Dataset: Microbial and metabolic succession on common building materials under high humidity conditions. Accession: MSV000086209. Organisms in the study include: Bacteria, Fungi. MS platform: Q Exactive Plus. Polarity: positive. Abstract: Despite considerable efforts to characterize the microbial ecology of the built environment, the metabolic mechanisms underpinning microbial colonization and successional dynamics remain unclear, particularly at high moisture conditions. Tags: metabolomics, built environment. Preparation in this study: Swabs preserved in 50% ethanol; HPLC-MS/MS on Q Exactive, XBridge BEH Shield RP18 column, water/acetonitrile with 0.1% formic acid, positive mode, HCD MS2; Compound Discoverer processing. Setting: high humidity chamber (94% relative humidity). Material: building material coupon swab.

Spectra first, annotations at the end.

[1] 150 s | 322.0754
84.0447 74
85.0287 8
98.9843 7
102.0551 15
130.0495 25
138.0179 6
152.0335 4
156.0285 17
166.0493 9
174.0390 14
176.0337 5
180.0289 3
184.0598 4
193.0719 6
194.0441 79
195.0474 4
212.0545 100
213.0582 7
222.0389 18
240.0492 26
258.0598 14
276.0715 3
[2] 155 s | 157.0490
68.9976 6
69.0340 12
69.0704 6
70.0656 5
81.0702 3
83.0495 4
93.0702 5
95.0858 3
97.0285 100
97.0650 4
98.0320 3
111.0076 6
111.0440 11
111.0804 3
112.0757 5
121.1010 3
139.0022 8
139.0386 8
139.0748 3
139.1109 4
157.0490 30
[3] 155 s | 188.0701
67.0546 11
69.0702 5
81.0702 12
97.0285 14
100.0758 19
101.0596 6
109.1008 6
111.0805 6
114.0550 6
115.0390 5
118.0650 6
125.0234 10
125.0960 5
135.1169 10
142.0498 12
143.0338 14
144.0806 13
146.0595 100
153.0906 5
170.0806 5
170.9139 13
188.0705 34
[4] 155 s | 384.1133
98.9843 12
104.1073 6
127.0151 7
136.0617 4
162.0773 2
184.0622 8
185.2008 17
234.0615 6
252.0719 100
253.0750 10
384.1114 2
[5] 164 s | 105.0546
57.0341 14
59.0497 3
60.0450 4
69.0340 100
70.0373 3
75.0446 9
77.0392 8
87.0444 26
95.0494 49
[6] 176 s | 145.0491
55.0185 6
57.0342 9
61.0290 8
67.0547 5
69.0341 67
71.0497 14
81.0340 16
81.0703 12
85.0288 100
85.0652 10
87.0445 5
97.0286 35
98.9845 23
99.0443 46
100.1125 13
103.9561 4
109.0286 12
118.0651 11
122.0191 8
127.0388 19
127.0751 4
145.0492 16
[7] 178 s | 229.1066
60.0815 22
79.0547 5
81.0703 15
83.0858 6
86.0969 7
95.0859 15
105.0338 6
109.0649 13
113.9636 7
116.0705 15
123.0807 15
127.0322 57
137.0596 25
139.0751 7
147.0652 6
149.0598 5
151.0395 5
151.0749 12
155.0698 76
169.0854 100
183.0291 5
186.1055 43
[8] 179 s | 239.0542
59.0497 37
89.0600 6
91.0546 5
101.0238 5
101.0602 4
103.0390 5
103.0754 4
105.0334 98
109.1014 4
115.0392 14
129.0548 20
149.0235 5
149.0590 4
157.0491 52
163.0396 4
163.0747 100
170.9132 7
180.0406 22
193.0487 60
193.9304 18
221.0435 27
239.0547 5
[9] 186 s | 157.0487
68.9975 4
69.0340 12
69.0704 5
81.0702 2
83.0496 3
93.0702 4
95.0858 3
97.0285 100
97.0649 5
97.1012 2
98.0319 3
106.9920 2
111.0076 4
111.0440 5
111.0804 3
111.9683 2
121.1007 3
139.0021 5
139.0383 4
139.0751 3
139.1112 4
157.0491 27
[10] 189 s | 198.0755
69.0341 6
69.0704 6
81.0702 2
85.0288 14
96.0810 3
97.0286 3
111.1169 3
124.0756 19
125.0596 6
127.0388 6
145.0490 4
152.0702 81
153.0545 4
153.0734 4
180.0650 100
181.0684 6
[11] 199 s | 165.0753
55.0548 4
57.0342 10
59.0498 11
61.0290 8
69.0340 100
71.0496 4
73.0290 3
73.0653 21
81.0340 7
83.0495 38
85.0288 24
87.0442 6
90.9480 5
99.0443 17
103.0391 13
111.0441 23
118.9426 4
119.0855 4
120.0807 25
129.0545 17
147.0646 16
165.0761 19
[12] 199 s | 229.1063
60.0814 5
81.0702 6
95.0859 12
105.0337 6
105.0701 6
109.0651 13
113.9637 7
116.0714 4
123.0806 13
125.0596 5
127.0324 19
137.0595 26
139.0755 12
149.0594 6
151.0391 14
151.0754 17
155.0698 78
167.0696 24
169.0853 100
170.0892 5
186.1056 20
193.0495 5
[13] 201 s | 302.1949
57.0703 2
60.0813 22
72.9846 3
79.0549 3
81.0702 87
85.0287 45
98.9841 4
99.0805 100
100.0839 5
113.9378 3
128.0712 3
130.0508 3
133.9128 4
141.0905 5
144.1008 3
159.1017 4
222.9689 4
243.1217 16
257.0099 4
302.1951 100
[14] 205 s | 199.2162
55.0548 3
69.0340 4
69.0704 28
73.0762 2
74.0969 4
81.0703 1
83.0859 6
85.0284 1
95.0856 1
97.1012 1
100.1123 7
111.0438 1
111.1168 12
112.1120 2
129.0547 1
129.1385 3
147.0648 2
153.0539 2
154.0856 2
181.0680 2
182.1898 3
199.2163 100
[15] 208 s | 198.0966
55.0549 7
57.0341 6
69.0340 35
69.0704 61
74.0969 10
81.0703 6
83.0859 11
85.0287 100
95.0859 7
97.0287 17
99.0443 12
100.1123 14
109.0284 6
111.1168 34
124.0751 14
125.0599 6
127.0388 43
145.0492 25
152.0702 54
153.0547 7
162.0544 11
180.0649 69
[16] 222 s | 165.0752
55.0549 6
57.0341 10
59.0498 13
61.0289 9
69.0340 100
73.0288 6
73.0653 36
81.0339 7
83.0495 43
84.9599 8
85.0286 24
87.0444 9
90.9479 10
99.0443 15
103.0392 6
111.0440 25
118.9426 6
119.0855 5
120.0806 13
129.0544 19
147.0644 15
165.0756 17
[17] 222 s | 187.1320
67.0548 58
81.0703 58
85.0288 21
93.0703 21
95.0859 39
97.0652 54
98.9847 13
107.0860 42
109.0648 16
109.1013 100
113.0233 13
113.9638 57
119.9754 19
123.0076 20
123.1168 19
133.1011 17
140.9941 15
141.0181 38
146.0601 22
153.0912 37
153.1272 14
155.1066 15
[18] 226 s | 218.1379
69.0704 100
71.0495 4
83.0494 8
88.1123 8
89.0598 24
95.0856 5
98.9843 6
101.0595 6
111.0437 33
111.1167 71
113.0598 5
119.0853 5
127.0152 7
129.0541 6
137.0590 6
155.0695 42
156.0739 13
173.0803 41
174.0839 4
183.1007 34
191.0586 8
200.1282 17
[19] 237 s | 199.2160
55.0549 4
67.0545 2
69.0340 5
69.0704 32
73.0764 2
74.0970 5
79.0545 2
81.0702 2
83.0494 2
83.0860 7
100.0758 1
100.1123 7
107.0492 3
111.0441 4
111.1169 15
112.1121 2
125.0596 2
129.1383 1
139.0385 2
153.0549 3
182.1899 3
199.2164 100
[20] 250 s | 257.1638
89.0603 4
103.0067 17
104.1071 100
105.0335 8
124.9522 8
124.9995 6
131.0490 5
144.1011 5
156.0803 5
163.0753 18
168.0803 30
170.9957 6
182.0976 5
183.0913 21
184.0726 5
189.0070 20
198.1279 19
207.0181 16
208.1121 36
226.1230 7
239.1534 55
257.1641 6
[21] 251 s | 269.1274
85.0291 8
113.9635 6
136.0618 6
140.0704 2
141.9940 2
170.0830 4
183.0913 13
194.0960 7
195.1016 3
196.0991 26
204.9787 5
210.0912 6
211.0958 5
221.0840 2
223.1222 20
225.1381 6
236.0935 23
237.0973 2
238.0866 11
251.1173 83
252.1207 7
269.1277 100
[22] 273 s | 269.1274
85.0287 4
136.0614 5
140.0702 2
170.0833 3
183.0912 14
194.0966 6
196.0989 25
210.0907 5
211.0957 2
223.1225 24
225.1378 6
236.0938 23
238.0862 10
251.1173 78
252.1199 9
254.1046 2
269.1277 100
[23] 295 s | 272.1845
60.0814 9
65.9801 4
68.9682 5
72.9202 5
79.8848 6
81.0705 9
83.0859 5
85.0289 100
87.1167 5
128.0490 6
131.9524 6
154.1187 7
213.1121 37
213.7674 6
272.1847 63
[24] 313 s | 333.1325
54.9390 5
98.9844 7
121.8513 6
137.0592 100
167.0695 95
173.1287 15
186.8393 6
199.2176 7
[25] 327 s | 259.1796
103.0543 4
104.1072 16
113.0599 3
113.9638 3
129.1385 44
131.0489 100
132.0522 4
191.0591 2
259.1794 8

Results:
1 (322.0754): Ion C11H16NO10+, likely [M+H]+ of C11H15NO10; structure open. Class: Carboxylic acids and derivatives. (p = 1.00).
Chance of each structure for C11H15NO10 [M+H]+: O=C(O)CCC(NC(=O)CC(O)(CC(=O)O)C(=O)O)C(=O)O: 30%; O=C(O)CCC(NC(=O)C(O)(CC(=O)O)CC(=O)O)C(=O)O: 23%; NC(CCC(=O)O)C(=O)OC(CC(=O)O)(CC(=O)O)C(=O)O: 5%; not listed: 42%
Peak assignments: 258.0598 C10H12NO7+ loss of CH2O2 + H2O; 240.0492 C10H10NO6+ loss of CH6O4; 222.0389 C10H8NO5+ loss of CH8O5; 212.0545 C9H10NO5+ loss of C2H6O5; 194.0441 C9H8NO4+ loss of C2H8O6; 184.0598 C8H10NO4+ loss of C3H6O6; 176.0337 C9H6NO3+ loss of C2H10O7; 174.0390 C6H8NO5+ loss of C5H8O5; 166.0493 C8H8NO3+ loss of C3H8O7; 156.0285 C6H6NO4+ loss of C5H10O6; 152.0335 C7H6NO3+ loss of C4H10O7; 138.0179 C6H4NO3+ loss of C5H12O7; 130.0495 C5H8NO3+ loss of C6H8O7; 102.0551 C4H8NO2+; 85.0287 C4H5O2+; 84.0447 C4H6NO+
2 (157.0490): The ion is C7H9O4+. (p = 1.00).
Peak assignments: 157.0490 precursor; 139.0386 C7H7O3+ loss of H2O; 111.0440 C6H7O2+ loss of CH2O2; 111.0076 C5H3O3+ loss of C2H6O; 97.0285 C5H5O2+ loss of C2H4O2; 83.0495 C5H7O+ loss of C2H2O3; 69.0704 C5H9+ loss of C2O4; 69.0340 C4H5O+ loss of C3H4O3; 68.9976 C3HO2+ loss of C4H8O2
3 (188.0701): The ion is C11H10NO2+. (p = 0.99).
Peak assignments: 188.0705 precursor; 146.0595 C9H8NO+ loss of C2H2O; 144.0806 C10H10N+ loss of CO2; 118.0650 C8H8N+ loss of C3H2O2; 97.0285 C5H5O2+ loss of C6H5N; 67.0546 C5H7+ loss of C6H3NO2
4 (384.1133): [M+H]+ of C14H17N5O8. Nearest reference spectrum S-N6-succinyladenosine, O=C(O)CC(Nc1ncnc2c1ncn2C1OC(CO)C(O)C1O)C(=O)O; the fit is partial, so an isomer is as likely. Class: Nucleosides, nucleotides, and analogues / Purine nucleosides.
Peak assignments: 384.1114 precursor; 252.0719 C9H10N5O4+ loss of C5H8O4; 162.0773 C7H8N5+; 136.0617 C5H6N5+
5 (105.0546): Ion C4H9O3+, likely [M+H]+ of C4H8O3; structure open.
Peak assignments: 87.0444 C4H7O2+ loss of H2O; 75.0446 C3H7O2+ loss of CH2O; 69.0340 C4H5O+ loss of 2 H2O; 57.0341 C3H5O+ loss of CH4O2
6 (145.0491): The ion is C6H9O4+. (p = 1.00).
Peak assignments: 145.0492 precursor; 127.0388 C6H7O3+ loss of H2O; 109.0286 C6H5O2+ loss of 2 H2O; 99.0443 C5H7O2+ loss of CH2O2; 97.0286 C5H5O2+ loss of CH4O2; 87.0445 C4H7O2+ loss of C2H2O2; 85.0288 C4H5O2+ loss of C2H4O2; 81.0340 C5H5O+ loss of CH2O2 + H2O; 71.0497 C4H7O+ loss of C2H2O3; 69.0341 C4H5O+ loss of C2H4O3; 67.0547 C5H7+ loss of CH2O4; 61.0290 C2H5O2+ loss of C4H4O2; 57.0342 C3H5O+ loss of C3H4O3; 55.0185 C3H3O+ loss of C3H6O3
7 (229.1066): Ion C11H17O5+, likely [M+H]+ of C11H16O5; structure open.
Peak assignments: 169.0854 C9H13O3+ loss of C2H4O2; 155.0698 C8H11O3+ loss of C3H6O2; 151.0749 C9H11O2+ loss of C2H6O3; 151.0395 C8H7O3+ loss of C3H10O2; 149.0598 C9H9O2+ loss of C2H8O3; 147.0652 C6H11O4+ loss of C5H6O; 139.0751 C8H11O2+ loss of C3H6O3; 137.0596 C8H9O2+ loss of C3H8O3; 123.0807 C8H11O+ loss of C3H6O4; 109.0649 C7H9O+ loss of C4H8O4; 105.0338 C7H5O+ loss of C4H12O4; 95.0859 C7H11+ loss of C4H6O5; 83.0858 C6H11+ loss of C5H6O5; 81.0703 C6H9+ loss of C5H8O5; 79.0547 C6H7+ loss of C5H10O5
8 (239.0542): Ion C11H11O6+, likely [M+H]+ of C11H10O6; structure open. (p = 0.96).
Peak assignments: 239.0547 precursor; 221.0435 C11H9O5+ loss of H2O; 193.0487 C10H9O4+ loss of CH2O2; 163.0396 C9H7O3+ loss of C2H4O3; 157.0491 C7H9O4+ loss of C4H2O2; 149.0590 C9H9O2+ loss of C2H2O4; 149.0235 C8H5O3+ loss of C3H6O3; 115.0392 C5H7O3+ loss of C6H4O3; 105.0334 C7H5O+ loss of C4H6O5; 103.0390 C4H7O3+ loss of C7H4O3; 101.0238 C4H5O3+ loss of C7H6O3; 91.0546 C7H7+ loss of C4H4O6; 59.0497 C3H7O+ loss of C8H4O5
9 (157.0487): The ion is C7H9O4+.
Peak assignments: 157.0491 precursor; 139.0383 C7H7O3+ loss of H2O; 111.0440 C6H7O2+ loss of CH2O2; 111.0076 C5H3O3+ loss of C2H6O; 97.0285 C5H5O2+ loss of C2H4O2; 69.0704 C5H9+ loss of C2O4; 69.0340 C4H5O+ loss of C3H4O3
10 (198.0755): Ion C9H12NO4+, likely [M+H]+ of C9H11NO4; structure open.
Peak assignments: 180.0650 C9H10NO3+ loss of H2O; 153.0545 C8H9O3+ loss of CH3NO; 152.0702 C8H10NO2+ loss of CH2O2; 145.0490 C6H9O4+ loss of C3H3N; 127.0388 C6H7O3+ loss of C3H5NO; 125.0596 C7H9O2+ loss of C2H3NO2; 124.0756 C7H10NO+ loss of C2H2O3; 85.0288 C4H5O2+ loss of C5H7NO2; 69.0704 C5H9+ loss of C4H3NO4; 69.0341 C4H5O+ loss of C5H7NO3
11 (165.0753): Level 3: C6H14O6 | [M+H-H2O]+ | Mannitol or isomer | OCC(O)C(O)C(O)C(O)CO. (Organic oxygen compounds / Organooxygen compounds).
Peak assignments: 165.0761 precursor; 147.0646 C6H11O4+ loss of H2O; 129.0545 C6H9O3+ loss of 2 H2O; 111.0441 C6H7O2+ loss of 3 H2O; 103.0391 C4H7O3+ loss of C2H6O2; 99.0443 C5H7O2+ loss of CH6O3; 87.0442 C4H7O2+ loss of C2H6O3; 85.0288 C4H5O2+ loss of C2H8O3; 83.0495 C5H7O+ loss of CH6O4; 81.0340 C5H5O+ loss of CH8O4; 73.0290 C3H5O2+ loss of C3H8O3; 71.0496 C4H7O+ loss of C2H6O4; 69.0340 C4H5O+ loss of C2H8O4; 61.0290 C2H5O2+ loss of C4H8O3; 59.0498 C3H7O+ loss of C3H6O4; 57.0342 C3H5O+ loss of C3H8O4
12 (229.1063): Ion C11H17O5+, likely [M+H]+ of C11H16O5; structure open. (p = 0.92).
Peak assignments: 169.0853 C9H13O3+ loss of C2H4O2; 167.0696 C9H11O3+ loss of C2H6O2; 155.0698 C8H11O3+ loss of C3H6O2; 151.0754 C9H11O2+ loss of C2H6O3; 151.0391 C8H7O3+ loss of C3H10O2; 149.0594 C9H9O2+ loss of C2H8O3; 139.0755 C8H11O2+ loss of C3H6O3; 137.0595 C8H9O2+ loss of C3H8O3; 125.0596 C7H9O2+ loss of C4H8O3; 123.0806 C8H11O+ loss of C3H6O4; 109.0651 C7H9O+ loss of C4H8O4; 105.0701 C8H9+ loss of C3H8O5; 105.0337 C7H5O+ loss of C4H12O4; 95.0859 C7H11+ loss of C4H6O5; 81.0702 C6H9+ loss of C5H8O5
13 (302.1949): Fragments are those of a acylcarnitine. Mass fits CAR 8:1;O, C15H27NO5, as [M+H]+.
Peak assignments: 302.1951 precursor; 243.1217 C12H19O5+ loss of C3H9N; 159.1017 C8H15O3+ loss of C7H13NO2; 141.0905 C8H13O2+ loss of C7H15NO3; 99.0805 C6H11O+; 85.0287 C4H5O2+; 81.0702 C6H9+; 60.0813 C3H10N+
14 (199.2162): Ion C12H27N2+, likely [M+H]+ of C12H26N2; structure open. (p = 0.81).
Peak assignments: 199.2163 precursor; 182.1898 C12H24N+ loss of NH3; 129.1385 C7H17N2+ loss of C5H10; 112.1120 C7H14N+ loss of C5H13N; 111.1168 C8H15+ loss of C4H12N2; 100.1123 C6H14N+ loss of C6H13N; 83.0859 C6H11+ loss of C6H16N2; 81.0703 C6H9+ loss of C6H18N2; 74.0969 C4H12N+ loss of C8H15N; 73.0762 C3H9N2+ loss of C9H18; 69.0704 C5H9+ loss of C7H18N2; 55.0548 C4H7+ loss of C8H20N2
15 (198.0966): Ion C6H16NO6+, likely [M+NH4]+ of C6H12O6; structure open.
Peak assignments: 145.0492 C6H9O4+ loss of 2 H2O + NH3; 127.0388 C6H7O3+ loss of H9NO3; 109.0284 C6H5O2+ loss of H11NO4; 99.0443 C5H7O2+ loss of CH9NO4; 97.0287 C5H5O2+ loss of CH11NO4; 85.0287 C4H5O2+ loss of C2H11NO4; 69.0704 C5H9+ loss of CH7NO6; 69.0340 C4H5O+ loss of C2H11NO5; 57.0341 C3H5O+ loss of C3H11NO5; 55.0549 C4H7+ loss of C2H9NO6
16 (165.0752): C6H14O6, [M+H-H2O]+: Mannitol or an isomer (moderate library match). C(O)(CO)C(O)C(O)C(O)CO. Belongs to Organic oxygen compounds > Organooxygen compounds.
Peak assignments: 165.0756 precursor; 147.0644 C6H11O4+ loss of H2O; 129.0544 C6H9O3+ loss of 2 H2O; 111.0440 C6H7O2+ loss of 3 H2O; 103.0392 C4H7O3+ loss of C2H6O2; 99.0443 C5H7O2+ loss of CH6O3; 87.0444 C4H7O2+ loss of C2H6O3; 85.0286 C4H5O2+ loss of C2H8O3; 83.0495 C5H7O+ loss of CH6O4; 81.0339 C5H5O+ loss of CH8O4; 73.0288 C3H5O2+ loss of C3H8O3; 69.0340 C4H5O+ loss of C2H8O4; 61.0289 C2H5O2+ loss of C4H8O3; 57.0341 C3H5O+ loss of C3H8O4; 55.0549 C4H7+ loss of C2H6O5
17 (187.1320): Ion C10H19O3+, likely [M+H]+ of C10H18O3; structure open.
Peak assignments: 155.1066 C9H15O2+ loss of CH4O; 153.0912 C9H13O2+ loss of CH6O; 133.1011 C10H13+ loss of 3 H2O; 123.1168 C9H15+ loss of CH2O2 + H2O; 109.1013 C8H13+ loss of C2H6O3; 109.0648 C7H9O+ loss of C3H10O2; 107.0860 C8H11+ loss of C2H8O3; 97.0652 C6H9O+ loss of C4H10O2; 95.0859 C7H11+ loss of C3H8O3; 93.0703 C7H9+ loss of C3H10O3; 85.0288 C4H5O2+ loss of C6H14O; 81.0703 C6H9+ loss of C4H10O3; 67.0548 C5H7+ loss of C5H12O3
18 (218.1379): Ion formula probably C10H20NO4+.
Peak assignments: 200.1282 C10H18NO3+ loss of H2O; 183.1007 C10H15O3+ loss of H2O + NH3; 173.0803 C8H13O4+ loss of C2H7N; 155.0695 C8H11O3+ loss of C2H9NO; 137.0590 C8H9O2+ loss of C2H11NO2; 129.0541 C6H9O3+ loss of C4H11NO; 119.0853 C9H11+ loss of CH9NO4; 113.0598 C6H9O2+ loss of C4H11NO2; 111.1167 C8H15+ loss of C2H5NO4; 111.0437 C6H7O2+ loss of C4H13NO2; 101.0595 C5H9O2+ loss of C5H11NO2; 95.0856 C7H11+ loss of C3H9NO4; 89.0598 C4H9O2+ loss of C6H11NO2; 83.0494 C5H7O+ loss of C5H13NO3; 71.0495 C4H7O+ loss of C6H13NO3; 69.0704 C5H9+ loss of C5H11NO4
19 (199.2160): Ion C12H27N2+, likely [M+H]+ of C12H26N2; structure open.
Peak assignments: 199.2164 precursor; 182.1899 C12H24N+ loss of NH3; 112.1121 C7H14N+ loss of C5H13N; 111.1169 C8H15+ loss of C4H12N2; 100.1123 C6H14N+ loss of C6H13N; 83.0860 C6H11+ loss of C6H16N2; 81.0702 C6H9+ loss of C6H18N2; 79.0545 C6H7+ loss of C6H20N2; 74.0970 C4H12N+ loss of C8H15N; 73.0764 C3H9N2+ loss of C9H18; 69.0704 C5H9+ loss of C7H18N2; 67.0545 C5H7+ loss of C7H20N2; 55.0549 C4H7+ loss of C8H20N2
20 (257.1638): Ion C16H21N2O+, likely [M+H]+ of C16H20N2O; structure open. Class: Ergoline and derivatives. (p = 0.92).
Chance of each structure for C16H20N2O [M+H]+: Chanoclavine-I, CNC1Cc2c[nH]c3cccc(c23)C1C=C(C)CO: 21%; Fumigaclavine B, CC1CN(C)C2Cc3c[nH]c4cccc(c34)C2C1O: 15%; Paliclavine, C=C(C)C(O)C1c2cccc3[nH]cc(c23)CC1NC: 11%; CC(C=O)=CCC12CCN(C)C1Nc1ccccc12: 4%; not listed: 49%
Peak assignments: 257.1641 precursor; 239.1534 C16H19N2+ loss of H2O; 226.1230 C15H16NO+ loss of CH5N; 208.1121 C15H14N+ loss of CH7NO; 198.1279 C14H16N+ loss of C2H5NO; 183.0913 C12H11N2+ loss of C4H10O; 168.0803 C12H10N+ loss of C4H11NO; 156.0803 C11H10N+ loss of C5H11NO; 131.0490 C9H7O+ loss of C7H14N2; 105.0335 C7H5O+ loss of C9H16N2; 104.1071 C5H14NO+ loss of C11H7N
21 (269.1274): Ion C16H17N2O2+, likely [M+H]+ of C16H16N2O2; structure open.
Chance of each structure for C16H16N2O2 [M+H]+: Rugulovasine B, CNC1Cc2c[nH]c3cccc(c23)C12C=C(C)C(=O)O2: 48%; CC1=CC2(O)c3cccc4[nH]cc(c34)CC2N(C)C1=O: 17%; not listed: 35%
Peak assignments: 269.1277 precursor; 251.1173 C16H15N2O+ loss of H2O; 238.0866 C15H12NO2+ loss of CH5N; 236.0935 C15H12N2O+•; 225.1381 C15H17N2+ loss of CO2; 223.1222 C15H15N2+ loss of CH2O2; 210.0912 C14H12NO+ loss of C2H5NO; 196.0991 C13H12N2+•; 194.0960 C14H12N+ loss of C2H5NO2; 183.0913 C12H11N2+ loss of C4H6O2; 85.0291 C4H5O2+ loss of C12H12N2
22 (269.1274): Ion C16H17N2O2+, likely [M+H]+ of C16H16N2O2; structure open.
Chance of each structure for C16H16N2O2 [M+H]+: Rugulovasine B, CNC1Cc2c[nH]c3cccc(c23)C12C=C(C)C(=O)O2: 48%; CC1=CC2(O)c3cccc4[nH]cc(c34)CC2N(C)C1=O: 17%; not listed: 35%
Peak assignments: 269.1277 precursor; 251.1173 C16H15N2O+ loss of H2O; 238.0862 C15H12NO2+ loss of CH5N; 236.0938 C15H12N2O+•; 225.1378 C15H17N2+ loss of CO2; 223.1225 C15H15N2+ loss of CH2O2; 210.0907 C14H12NO+ loss of C2H5NO; 196.0989 C13H12N2+•; 194.0966 C14H12N+ loss of C2H5NO2; 183.0912 C12H11N2+ loss of C4H6O2; 85.0287 C4H5O2+ loss of C12H12N2
23 (272.1845): Fragments are those of a acylcarnitine. Mass fits CAR 7:1, C14H25NO4, as [M+H]+.
Peak assignments: 272.1847 precursor; 213.1121 C11H17O4+ loss of C3H9N; 128.0490 C9H6N+ loss of C5H20O4; 87.1167 C6H15+ loss of C8H11NO4; 85.0289 C4H5O2+ loss of C10H21NO2; 83.0859 C6H11+ loss of C8H15NO4; 81.0705 C6H9+ loss of C8H17NO4; 60.0814 C3H10N+
24 (333.1325): The ion is C18H21O6+.
Peak assignments: 167.0695 C9H11O3+ loss of C9H10O3; 137.0592 C8H9O2+ loss of C10H12O4
25 (259.1796): Ion C16H23N2O+, likely [M+H]+ of C16H22N2O; structure open. Class: Cinnamic acids and derivatives. (p = 0.71).
Peak assignments: 259.1794 precursor; 131.0489 C9H7O+ loss of C7H16N2; 129.1385 C7H17N2+ loss of C9H6O; 104.1072 C5H14NO+ loss of C11H9N
